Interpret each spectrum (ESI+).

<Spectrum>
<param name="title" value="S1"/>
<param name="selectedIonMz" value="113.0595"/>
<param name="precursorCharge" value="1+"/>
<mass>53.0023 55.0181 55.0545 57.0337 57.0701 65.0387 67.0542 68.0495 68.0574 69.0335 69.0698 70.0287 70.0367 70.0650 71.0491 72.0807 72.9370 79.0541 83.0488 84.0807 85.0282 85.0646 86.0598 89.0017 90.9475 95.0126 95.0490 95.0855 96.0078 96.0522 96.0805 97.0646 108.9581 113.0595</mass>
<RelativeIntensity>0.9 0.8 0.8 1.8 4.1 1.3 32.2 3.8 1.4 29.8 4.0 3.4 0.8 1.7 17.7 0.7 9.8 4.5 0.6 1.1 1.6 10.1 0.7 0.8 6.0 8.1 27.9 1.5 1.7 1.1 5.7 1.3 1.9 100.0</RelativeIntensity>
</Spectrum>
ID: The ion is C6H9O2+. Retention 0.8 min.
Peak assignments: m/z 57.0337 C3H5O+ (loss of C3H4O) | m/z 57.0701 C4H9+ (loss of C2O2) | m/z 65.0387 C5H5+ (loss of CH4O2) | m/z 67.0542 C5H7+ (loss of CH2O2) | m/z 69.0335 C4H5O+ (loss of C2H4O) | m/z 69.0698 C5H9+ (loss of CO2) | m/z 71.0491 C4H7O+ (loss of C2H2O) | m/z 85.0282 C4H5O2+ (loss of C2H4) | m/z 85.0646 C5H9O+ (loss of CO) | m/z 95.0490 C6H7O+ (loss of H2O) | m/z 113.0595 C6H9O2+ precursor

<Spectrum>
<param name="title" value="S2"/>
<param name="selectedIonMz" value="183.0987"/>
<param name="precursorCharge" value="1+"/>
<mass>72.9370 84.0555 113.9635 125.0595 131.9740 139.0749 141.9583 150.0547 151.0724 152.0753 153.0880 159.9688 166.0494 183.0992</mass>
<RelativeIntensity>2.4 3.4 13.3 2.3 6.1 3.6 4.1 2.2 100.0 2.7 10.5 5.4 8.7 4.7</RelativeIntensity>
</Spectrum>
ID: The ion is C6H11N6O+. May be an in-source fragment. Retention 0.4 min.

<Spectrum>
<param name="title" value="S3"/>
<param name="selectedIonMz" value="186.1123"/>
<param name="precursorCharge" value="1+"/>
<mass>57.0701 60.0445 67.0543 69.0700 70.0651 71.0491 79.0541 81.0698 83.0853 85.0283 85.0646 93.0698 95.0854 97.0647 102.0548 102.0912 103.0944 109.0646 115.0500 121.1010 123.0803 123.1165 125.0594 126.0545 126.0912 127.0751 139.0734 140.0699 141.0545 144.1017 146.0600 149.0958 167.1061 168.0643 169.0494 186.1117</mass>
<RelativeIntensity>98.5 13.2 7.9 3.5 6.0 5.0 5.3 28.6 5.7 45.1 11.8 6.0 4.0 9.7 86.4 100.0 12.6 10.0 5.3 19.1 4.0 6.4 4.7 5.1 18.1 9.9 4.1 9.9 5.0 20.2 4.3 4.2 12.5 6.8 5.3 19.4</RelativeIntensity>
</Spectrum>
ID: The ion is C9H16NO3+. Retention 0.6 min.
Peak assignments: m/z 57.0701 C4H9+ | m/z 60.0445 C2H6NO+ | m/z 67.0543 C5H7+ | m/z 70.0651 C4H8N+ | m/z 71.0491 C4H7O+ | m/z 79.0541 C6H7+ | m/z 81.0698 C6H9+ | m/z 83.0853 C6H11+ | m/z 85.0283 C4H5O2+ | m/z 85.0646 C5H9O+ | m/z 93.0698 C7H9+ (loss of C2H7NO3) | m/z 95.0854 C7H11+ (loss of C2H5NO3) | m/z 97.0647 C6H9O+ (loss of C3H7NO2) | m/z 102.0548 C4H8NO2+ (loss of C5H8O) | m/z 102.0912 C5H12NO+ (loss of C4H4O2) | m/z 109.0646 C7H9O+ (loss of C2H7NO2) | m/z 125.0594 C7H9O2+ (loss of C2H7NO) | m/z 126.0545 C6H8NO2+ (loss of C3H8O) | m/z 126.0912 C7H12NO+ (loss of C2H4O2) | m/z 127.0751 C7H11O2+ (loss of C2H5NO) | m/z 140.0699 C7H10NO2+ (loss of C2H6O) | m/z 141.0545 C7H9O3+ (loss of C2H7N) | m/z 144.1017 C7H14NO2+ (loss of C2H2O) | m/z 186.1117 C9H16NO3+ precursor

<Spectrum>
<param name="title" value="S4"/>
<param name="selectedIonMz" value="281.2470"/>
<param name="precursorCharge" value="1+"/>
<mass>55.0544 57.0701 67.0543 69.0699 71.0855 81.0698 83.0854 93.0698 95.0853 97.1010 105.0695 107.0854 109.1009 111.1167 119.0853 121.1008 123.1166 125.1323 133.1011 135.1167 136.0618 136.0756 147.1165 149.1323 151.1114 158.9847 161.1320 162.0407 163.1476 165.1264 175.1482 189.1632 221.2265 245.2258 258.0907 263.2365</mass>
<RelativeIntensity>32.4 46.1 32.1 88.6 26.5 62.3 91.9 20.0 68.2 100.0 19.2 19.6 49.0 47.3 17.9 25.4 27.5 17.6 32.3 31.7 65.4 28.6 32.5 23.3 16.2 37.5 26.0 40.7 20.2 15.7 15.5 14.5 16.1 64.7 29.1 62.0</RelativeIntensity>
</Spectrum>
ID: The ion is C18H33O2+. Class: Fatty Acyls. Retention 0.8 min.
Peak assignments: m/z 55.0544 C4H7+ | m/z 57.0701 C4H9+ | m/z 67.0543 C5H7+ | m/z 69.0699 C5H9+ | m/z 71.0855 C5H11+ | m/z 81.0698 C6H9+ | m/z 83.0854 C6H11+ | m/z 93.0698 C7H9+ | m/z 95.0853 C7H11+ | m/z 97.1010 C7H13+ | m/z 105.0695 C8H9+ | m/z 107.0854 C8H11+ | m/z 109.1009 C8H13+ | m/z 111.1167 C8H15+ | m/z 119.0853 C9H11+ | m/z 121.1008 C9H13+ | m/z 123.1166 C9H15+ | m/z 125.1323 C9H17+ | m/z 133.1011 C10H13+ | m/z 135.1167 C10H15+ | m/z 147.1165 C11H15+ | m/z 149.1323 C11H17+ | m/z 151.1114 C10H15O+ | m/z 163.1476 C12H19+ | m/z 165.1264 C11H17O+ | m/z 221.2265 C16H29+ (loss of C2H4O2) | m/z 245.2258 C18H29+ (loss of 2 H2O) | m/z 263.2365 C18H31O+ (loss of H2O)

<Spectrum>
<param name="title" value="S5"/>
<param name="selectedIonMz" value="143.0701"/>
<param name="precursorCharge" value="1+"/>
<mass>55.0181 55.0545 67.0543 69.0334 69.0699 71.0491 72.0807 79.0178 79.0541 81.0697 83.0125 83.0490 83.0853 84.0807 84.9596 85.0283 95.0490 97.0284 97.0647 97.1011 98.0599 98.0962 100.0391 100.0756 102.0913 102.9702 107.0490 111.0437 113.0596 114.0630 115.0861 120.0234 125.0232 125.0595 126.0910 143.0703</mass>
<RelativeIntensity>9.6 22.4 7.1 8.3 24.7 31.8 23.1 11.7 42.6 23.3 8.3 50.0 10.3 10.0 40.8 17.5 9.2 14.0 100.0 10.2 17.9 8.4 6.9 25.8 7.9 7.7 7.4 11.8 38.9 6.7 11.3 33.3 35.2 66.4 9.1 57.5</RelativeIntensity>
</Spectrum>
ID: The ion is C7H11O3+. Retention 0.7 min.
Peak assignments: m/z 55.0181 C3H3O+ (loss of C4H8O2) | m/z 55.0545 C4H7+ (loss of C3H4O3) | m/z 67.0543 C5H7+ (loss of C2H4O3) | m/z 69.0334 C4H5O+ (loss of C3H6O2) | m/z 69.0699 C5H9+ (loss of C2H2O3) | m/z 71.0491 C4H7O+ (loss of C3H4O2) | m/z 79.0178 C5H3O+ (loss of C2H8O2) | m/z 79.0541 C6H7+ (loss of CH2O2 + H2O) | m/z 81.0697 C6H9+ (loss of CH2O3) | m/z 83.0125 C4H3O2+ (loss of C3H8O) | m/z 83.0490 C5H7O+ (loss of C2H4O2) | m/z 85.0283 C4H5O2+ (loss of C3H6O) | m/z 95.0490 C6H7O+ (loss of CH4O2) | m/z 97.0284 C5H5O2+ (loss of C2H6O) | m/z 97.0647 C6H9O+ (loss of CH2O2) | m/z 107.0490 C7H7O+ (loss of 2 H2O) | m/z 111.0437 C6H7O2+ (loss of CH4O) | m/z 113.0596 C6H9O2+ (loss of CH2O) | m/z 125.0595 C7H9O2+ (loss of H2O) | m/z 143.0703 C7H11O3+ precursor

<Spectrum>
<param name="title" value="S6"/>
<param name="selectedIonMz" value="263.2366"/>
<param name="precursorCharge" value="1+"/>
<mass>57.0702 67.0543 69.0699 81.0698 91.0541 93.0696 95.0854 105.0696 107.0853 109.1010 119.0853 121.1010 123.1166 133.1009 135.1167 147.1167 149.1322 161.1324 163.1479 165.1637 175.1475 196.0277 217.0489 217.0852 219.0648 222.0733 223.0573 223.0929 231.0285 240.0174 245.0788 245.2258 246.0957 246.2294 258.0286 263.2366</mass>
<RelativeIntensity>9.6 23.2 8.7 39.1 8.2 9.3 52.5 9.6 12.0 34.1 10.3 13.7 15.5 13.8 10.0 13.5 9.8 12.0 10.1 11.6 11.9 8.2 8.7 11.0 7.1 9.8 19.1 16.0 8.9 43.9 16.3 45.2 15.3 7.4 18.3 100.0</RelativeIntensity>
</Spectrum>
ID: The ion is C18H31O+. Retention 0.9 min.
Peak assignments: m/z 57.0702 C4H9+ | m/z 67.0543 C5H7+ | m/z 69.0699 C5H9+ | m/z 81.0698 C6H9+ | m/z 91.0541 C7H7+ | m/z 93.0696 C7H9+ | m/z 95.0854 C7H11+ | m/z 105.0696 C8H9+ | m/z 107.0853 C8H11+ | m/z 109.1010 C8H13+ | m/z 119.0853 C9H11+ | m/z 121.1010 C9H13+ | m/z 123.1166 C9H15+ | m/z 133.1009 C10H13+ | m/z 135.1167 C10H15+ | m/z 147.1167 C11H15+ | m/z 149.1322 C11H17+ | m/z 161.1324 C12H17+ | m/z 163.1479 C12H19+ | m/z 165.1637 C12H21+ (loss of C6H10O) | m/z 175.1475 C13H19+ (loss of C5H12O) | m/z 245.2258 C18H29+ (loss of H2O) | m/z 263.2366 C18H31O+ precursor

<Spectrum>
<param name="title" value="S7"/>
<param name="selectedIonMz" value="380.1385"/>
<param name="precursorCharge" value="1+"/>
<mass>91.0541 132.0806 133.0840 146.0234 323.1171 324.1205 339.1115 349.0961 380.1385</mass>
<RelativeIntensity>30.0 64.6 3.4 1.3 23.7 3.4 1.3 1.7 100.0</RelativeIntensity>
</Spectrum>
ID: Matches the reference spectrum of Benzomalvin B. Formula C24H17N3O2, ion [M+H]+, structure c1(=O)c2ccccc2nc2n1-c1ccccc1C(=O)N(C)C2=Cc1ccccc1. Belongs to Organoheterocyclic compounds / Pyrimidodiazepines. Retention 0.6 min.
Peak assignments: m/z 91.0541 C7H7+ benzyl/tropylium | m/z 132.0806 C9H10N+ | m/z 323.1171 C22H15N2O+ (loss of C2H3NO) | m/z 339.1115 C22H15N2O2+ (loss of C2H3N) | m/z 349.0961 C23H13N2O2+ (loss of CH5N) | m/z 380.1385 C24H18N3O2+ precursor

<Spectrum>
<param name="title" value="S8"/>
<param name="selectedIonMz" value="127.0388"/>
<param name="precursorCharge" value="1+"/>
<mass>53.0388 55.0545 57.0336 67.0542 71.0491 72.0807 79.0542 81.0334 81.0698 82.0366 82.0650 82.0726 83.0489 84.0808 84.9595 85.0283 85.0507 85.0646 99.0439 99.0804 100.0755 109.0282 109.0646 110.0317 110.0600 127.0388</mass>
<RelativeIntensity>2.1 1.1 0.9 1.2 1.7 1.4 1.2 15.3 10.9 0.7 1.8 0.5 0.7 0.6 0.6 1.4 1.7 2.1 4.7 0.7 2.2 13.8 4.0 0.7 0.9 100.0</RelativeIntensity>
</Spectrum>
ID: The ion is C6H7O3+. Retention 0.8 min.
Peak assignments: m/z 53.0388 C4H5+ (loss of C2H2O3) | m/z 55.0545 C4H7+ (loss of C2O3) | m/z 57.0336 C3H5O+ (loss of C3H2O2) | m/z 71.0491 C4H7O+ (loss of C2O2) | m/z 81.0334 C5H5O+ (loss of CH2O2) | m/z 83.0489 C5H7O+ (loss of CO2) | m/z 85.0283 C4H5O2+ (loss of C2H2O) | m/z 99.0439 C5H7O2+ (loss of CO) | m/z 109.0282 C6H5O2+ (loss of H2O) | m/z 127.0388 C6H7O3+ precursor

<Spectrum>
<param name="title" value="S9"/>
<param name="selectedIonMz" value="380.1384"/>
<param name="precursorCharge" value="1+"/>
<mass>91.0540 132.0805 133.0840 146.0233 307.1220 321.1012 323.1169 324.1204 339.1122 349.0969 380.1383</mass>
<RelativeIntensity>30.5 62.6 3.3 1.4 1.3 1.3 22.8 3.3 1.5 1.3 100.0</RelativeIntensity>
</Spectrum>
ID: Neutral formula C24H17N3O2 ([M+H]+); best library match Benzomalvin B, SMILES CN1C(=O)c2ccccc2-n2c(nc3ccccc3c2=O)C1=Cc1ccccc1. Class: Pyrimidodiazepines. Retention 0.9 min.
Peak assignments: m/z 91.0540 C7H7+ benzyl/tropylium | m/z 132.0805 C9H10N+ | m/z 307.1220 C22H15N2+ (loss of C2H3NO2) | m/z 321.1012 C22H13N2O+ (loss of C2H5NO) | m/z 323.1169 C22H15N2O+ (loss of C2H3NO) | m/z 339.1122 C22H15N2O2+ (loss of C2H3N) | m/z 349.0969 C23H13N2O2+ (loss of CH5N) | m/z 380.1383 C24H18N3O2+ precursor

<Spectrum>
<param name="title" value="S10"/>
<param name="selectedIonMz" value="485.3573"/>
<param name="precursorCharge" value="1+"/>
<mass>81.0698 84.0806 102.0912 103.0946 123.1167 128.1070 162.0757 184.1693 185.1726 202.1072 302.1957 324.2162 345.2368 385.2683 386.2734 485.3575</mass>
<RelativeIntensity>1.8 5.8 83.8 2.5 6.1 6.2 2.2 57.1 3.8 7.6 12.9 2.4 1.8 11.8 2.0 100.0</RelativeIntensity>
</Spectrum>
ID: Likely formula C26H48N2O6 ([M+H]+, ion C26H49N2O6+). Class: Piperidines. Retention 0.9 min.
Peak assignments: m/z 84.0806 C5H10N+ | m/z 102.0912 C5H12NO+ | m/z 123.1167 C9H15+ | m/z 128.1070 C7H14NO+ | m/z 184.1693 C11H22NO+ | m/z 202.1072 C9H16NO4+ | m/z 302.1957 C15H28NO5+ | m/z 385.2683 C20H37N2O5+ | m/z 485.3575 C26H49N2O6+ precursor
Candidates for C26H48N2O6 [M+H]+, with the chance of each: CC1(C)CC(OC(=O)CCC(=O)OC2CC(C)(C)N(CCO)C(C)(C)C2)CC(C)(C)N1CCO 49% | CCON1C(C)(C)CC(OC(=O)CCC(=O)OC2CC(C)(C)N(OCC)C(C)(C)C2)CC1(C)C 5% | not listed 46%

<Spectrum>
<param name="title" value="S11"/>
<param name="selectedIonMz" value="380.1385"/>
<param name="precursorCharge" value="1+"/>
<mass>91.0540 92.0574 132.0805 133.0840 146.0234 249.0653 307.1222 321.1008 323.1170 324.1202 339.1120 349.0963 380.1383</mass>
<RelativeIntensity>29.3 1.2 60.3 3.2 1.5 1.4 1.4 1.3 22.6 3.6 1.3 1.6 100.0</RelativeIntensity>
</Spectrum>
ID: Neutral formula C24H17N3O2 ([M+H]+); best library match Benzomalvin B, SMILES CN1C(=O)c2ccccc2-n2c(nc3ccccc3c2=O)C1=Cc1ccccc1. Class: Organoheterocyclic compounds / Pyrimidodiazepines. Retention 0.8 min.
Peak assignments: m/z 91.0540 C7H7+ benzyl/tropylium | m/z 132.0805 C9H10N+ | m/z 249.0653 C15H9N2O2+ | m/z 307.1222 C22H15N2+ (loss of C2H3NO2) | m/z 321.1008 C22H13N2O+ (loss of C2H5NO) | m/z 323.1170 C22H15N2O+ (loss of C2H3NO) | m/z 339.1120 C22H15N2O2+ (loss of C2H3N) | m/z 349.0963 C23H13N2O2+ (loss of CH5N) | m/z 380.1383 C24H18N3O2+ precursor

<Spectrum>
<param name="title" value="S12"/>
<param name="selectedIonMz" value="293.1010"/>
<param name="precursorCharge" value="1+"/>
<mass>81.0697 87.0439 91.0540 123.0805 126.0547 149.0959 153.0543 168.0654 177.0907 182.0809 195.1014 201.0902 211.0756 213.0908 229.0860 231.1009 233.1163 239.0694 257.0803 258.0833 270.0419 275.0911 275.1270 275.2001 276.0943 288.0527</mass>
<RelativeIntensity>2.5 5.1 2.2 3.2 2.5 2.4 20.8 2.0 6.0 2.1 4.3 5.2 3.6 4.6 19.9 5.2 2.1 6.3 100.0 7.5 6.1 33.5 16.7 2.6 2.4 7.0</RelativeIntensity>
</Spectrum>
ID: C15H16O6, [M+H]+: Altenuene or an isomer (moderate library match). COc1cc(O)c2c(c1)C1=CC(O)C(O)CC1(C)OC2=O. Compound class: Organoheterocyclic compounds > Benzopyrans. Retention 0.9 min.
Peak assignments: m/z 201.0902 C13H13O2+ (loss of C2H4O4) | m/z 211.0756 C14H11O2+ (loss of CH6O4) | m/z 213.0908 C14H13O2+ (loss of CH4O4) | m/z 229.0860 C14H13O3+ (loss of CH2O2 + H2O) | m/z 231.1009 C14H15O3+ (loss of CH2O3) | m/z 239.0694 C15H11O3+ (loss of 3 H2O) | m/z 257.0803 C15H13O4+ (loss of 2 H2O) | m/z 275.0911 C15H15O5+ (loss of H2O)

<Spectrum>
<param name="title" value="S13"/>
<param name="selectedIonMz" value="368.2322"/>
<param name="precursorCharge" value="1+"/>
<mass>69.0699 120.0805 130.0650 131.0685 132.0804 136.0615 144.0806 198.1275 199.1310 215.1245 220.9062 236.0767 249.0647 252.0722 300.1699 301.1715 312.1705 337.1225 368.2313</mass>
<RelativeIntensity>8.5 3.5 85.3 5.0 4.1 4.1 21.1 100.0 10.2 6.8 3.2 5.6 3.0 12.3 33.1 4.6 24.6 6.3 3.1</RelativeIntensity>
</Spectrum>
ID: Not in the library, but it fragments like Tryprostatin B (CC(C)=CCc1[nH]c2ccccc2c1CC1NC(=O)C2CCCN2C1=O) offset by +16.0313 = +CH4. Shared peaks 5, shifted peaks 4. Formula C22H29N3O2, [M+H]+. The link is tentative. Retention 0.6 min.
Peak assignments: m/z 69.0699 C5H9+ | m/z 130.0650 C9H8N+ | m/z 198.1275 C14H16N+ | m/z 300.1699 C17H22N3O2+ (loss of C5H8) | m/z 312.1705 C18H22N3O2+ (loss of C4H8) | m/z 368.2313 C22H30N3O2+ precursor

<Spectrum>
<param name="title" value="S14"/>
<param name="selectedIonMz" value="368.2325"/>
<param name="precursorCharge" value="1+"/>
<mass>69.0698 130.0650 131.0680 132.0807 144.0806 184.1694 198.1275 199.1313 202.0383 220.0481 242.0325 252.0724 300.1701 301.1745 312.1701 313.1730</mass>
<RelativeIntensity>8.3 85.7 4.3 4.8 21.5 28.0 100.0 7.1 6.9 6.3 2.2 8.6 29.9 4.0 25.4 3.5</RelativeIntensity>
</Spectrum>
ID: Likely formula C22H29N3O2 ([M+H]+, ion C22H30N3O2+). Retention 0.8 min.
Peak assignments: m/z 69.0698 C5H9+ | m/z 130.0650 C9H8N+ | m/z 132.0807 C9H10N+ | m/z 144.0806 C10H10N+ | m/z 184.1694 C11H22NO+ | m/z 198.1275 C14H16N+ | m/z 300.1701 C17H22N3O2+ (loss of C5H8) | m/z 312.1701 C18H22N3O2+ (loss of C4H8)
Candidates for C22H29N3O2 [M+H]+, with the chance of each: CC(C)=CCC12CC3C(=O)NC(CC(C)C)C(=O)N3C1Nc1ccccc12 11% | Brevicompanine B, C=CC(C)(C)C12CC3C(=O)NC(CC(C)C)C(=O)N3C1Nc1ccccc12 7% | CC(C)=CCn1cc(CC2NC(=O)C(CC(C)C)NC2=O)c2ccccc21 (in silico) 5% | CC(C)=CCc1[nH]c2ccccc2c1CC1NC(=O)C(CC(C)C)NC1=O 5% | not listed 72%

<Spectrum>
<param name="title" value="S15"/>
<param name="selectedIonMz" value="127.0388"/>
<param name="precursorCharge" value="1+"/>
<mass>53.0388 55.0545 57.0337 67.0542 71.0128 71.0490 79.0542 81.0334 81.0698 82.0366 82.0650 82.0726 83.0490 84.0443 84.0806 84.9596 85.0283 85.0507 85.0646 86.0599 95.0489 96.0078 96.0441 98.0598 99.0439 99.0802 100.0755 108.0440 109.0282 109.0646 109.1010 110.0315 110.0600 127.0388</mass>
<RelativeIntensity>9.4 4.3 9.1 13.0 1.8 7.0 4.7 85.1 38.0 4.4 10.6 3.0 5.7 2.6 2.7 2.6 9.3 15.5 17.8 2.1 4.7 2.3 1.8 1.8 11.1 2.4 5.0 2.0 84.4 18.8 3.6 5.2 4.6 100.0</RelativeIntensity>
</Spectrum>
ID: The ion is C6H7O3+. Retention 0.6 min.
Peak assignments: m/z 53.0388 C4H5+ (loss of C2H2O3) | m/z 55.0545 C4H7+ (loss of C2O3) | m/z 57.0337 C3H5O+ (loss of C3H2O2) | m/z 71.0490 C4H7O+ (loss of C2O2) | m/z 81.0334 C5H5O+ (loss of CH2O2) | m/z 83.0490 C5H7O+ (loss of CO2) | m/z 85.0283 C4H5O2+ (loss of C2H2O) | m/z 99.0439 C5H7O2+ (loss of CO) | m/z 109.0282 C6H5O2+ (loss of H2O) | m/z 127.0388 C6H7O3+ precursor

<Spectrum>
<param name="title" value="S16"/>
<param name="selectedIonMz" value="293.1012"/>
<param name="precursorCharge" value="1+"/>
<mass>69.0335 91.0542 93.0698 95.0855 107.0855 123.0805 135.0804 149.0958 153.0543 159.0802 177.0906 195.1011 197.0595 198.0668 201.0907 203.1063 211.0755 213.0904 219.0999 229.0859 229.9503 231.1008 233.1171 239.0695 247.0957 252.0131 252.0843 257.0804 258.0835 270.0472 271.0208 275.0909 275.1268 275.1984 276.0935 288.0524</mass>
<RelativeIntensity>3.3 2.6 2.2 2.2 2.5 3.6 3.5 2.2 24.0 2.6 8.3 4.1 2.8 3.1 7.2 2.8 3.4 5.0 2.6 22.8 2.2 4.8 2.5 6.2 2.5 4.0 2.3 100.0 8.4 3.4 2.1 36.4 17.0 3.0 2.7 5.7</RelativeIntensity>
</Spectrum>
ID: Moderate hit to Altenuene, COc1cc(O)c2c(c1)C1=CC(O)C(O)CC1(C)OC2=O; C15H16O6 as [M+H]+. The formula is firmer than the structure. Belongs to Benzopyrans. Retention 0.7 min.
Peak assignments: m/z 69.0335 C4H5O+ | m/z 203.1063 C13H15O2+ (loss of C2H2O4) | m/z 213.0904 C14H13O2+ (loss of CH4O4) | m/z 229.0859 C14H13O3+ (loss of CH2O2 + H2O) | m/z 231.1008 C14H15O3+ (loss of CH2O3) | m/z 239.0695 C15H11O3+ (loss of 3 H2O) | m/z 247.0957 C14H15O4+ (loss of CH2O2) | m/z 257.0804 C15H13O4+ (loss of 2 H2O) | m/z 275.0909 C15H15O5+ (loss of H2O)

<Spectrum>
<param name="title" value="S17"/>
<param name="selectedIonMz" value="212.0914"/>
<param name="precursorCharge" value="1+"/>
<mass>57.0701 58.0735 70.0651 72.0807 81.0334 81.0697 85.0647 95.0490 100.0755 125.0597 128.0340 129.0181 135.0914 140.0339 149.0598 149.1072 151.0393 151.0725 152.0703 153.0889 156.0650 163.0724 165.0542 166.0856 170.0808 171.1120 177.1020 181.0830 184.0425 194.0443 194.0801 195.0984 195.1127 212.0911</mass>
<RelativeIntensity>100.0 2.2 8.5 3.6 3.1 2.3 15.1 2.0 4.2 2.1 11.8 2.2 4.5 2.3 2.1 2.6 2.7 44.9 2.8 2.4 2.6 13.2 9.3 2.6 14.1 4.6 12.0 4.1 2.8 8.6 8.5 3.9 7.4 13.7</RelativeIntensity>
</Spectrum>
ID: The ion is C10H14NO4+. Retention 0.8 min.
Peak assignments: m/z 57.0701 C4H9+ | m/z 70.0651 C4H8N+ | m/z 85.0647 C5H9O+ | m/z 100.0755 C5H10NO+ | m/z 128.0340 C5H6NO3+ (loss of C5H8O) | m/z 165.0542 C9H9O3+ (loss of CH5NO) | m/z 170.0808 C8H12NO3+ (loss of C2H2O) | m/z 194.0801 C10H12NO3+ (loss of H2O) | m/z 212.0911 C10H14NO4+ precursor

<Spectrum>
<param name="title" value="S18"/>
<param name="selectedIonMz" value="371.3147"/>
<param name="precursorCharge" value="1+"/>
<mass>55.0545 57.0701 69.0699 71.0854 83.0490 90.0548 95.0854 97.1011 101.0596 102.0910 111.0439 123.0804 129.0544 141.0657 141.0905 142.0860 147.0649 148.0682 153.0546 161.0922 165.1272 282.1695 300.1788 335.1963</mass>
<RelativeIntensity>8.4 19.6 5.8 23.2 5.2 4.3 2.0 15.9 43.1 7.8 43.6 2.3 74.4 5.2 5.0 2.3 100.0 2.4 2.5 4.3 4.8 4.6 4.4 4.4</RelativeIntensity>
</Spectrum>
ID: C22H42O4, [M+H]+: Di(2-ethylhexyl) adipate or an isomer (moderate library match). CCCCC(CC)COC(=O)CCCCC(=O)OCC(CC)CCCC. Belongs to Lipids and lipid-like molecules / Fatty Acyls. Retention 0.9 min.
Peak assignments: m/z 55.0545 C4H7+ | m/z 57.0701 C4H9+ | m/z 69.0699 C5H9+ | m/z 71.0854 C5H11+ | m/z 101.0596 C5H9O2+ | m/z 111.0439 C6H7O2+ | m/z 129.0544 C6H9O3+ | m/z 147.0649 C6H11O4+

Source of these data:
Sample origin: Alternaria
Mass spectrometer: Q Exactive
Study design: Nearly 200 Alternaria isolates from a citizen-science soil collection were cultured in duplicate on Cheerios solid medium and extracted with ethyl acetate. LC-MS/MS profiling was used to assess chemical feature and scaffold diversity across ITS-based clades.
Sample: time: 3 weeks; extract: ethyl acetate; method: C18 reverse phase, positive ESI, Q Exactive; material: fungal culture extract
Dataset: Chemical and Genetic Fungal Diversity
Keywords: LCMS, ALTERNARIA
Accession: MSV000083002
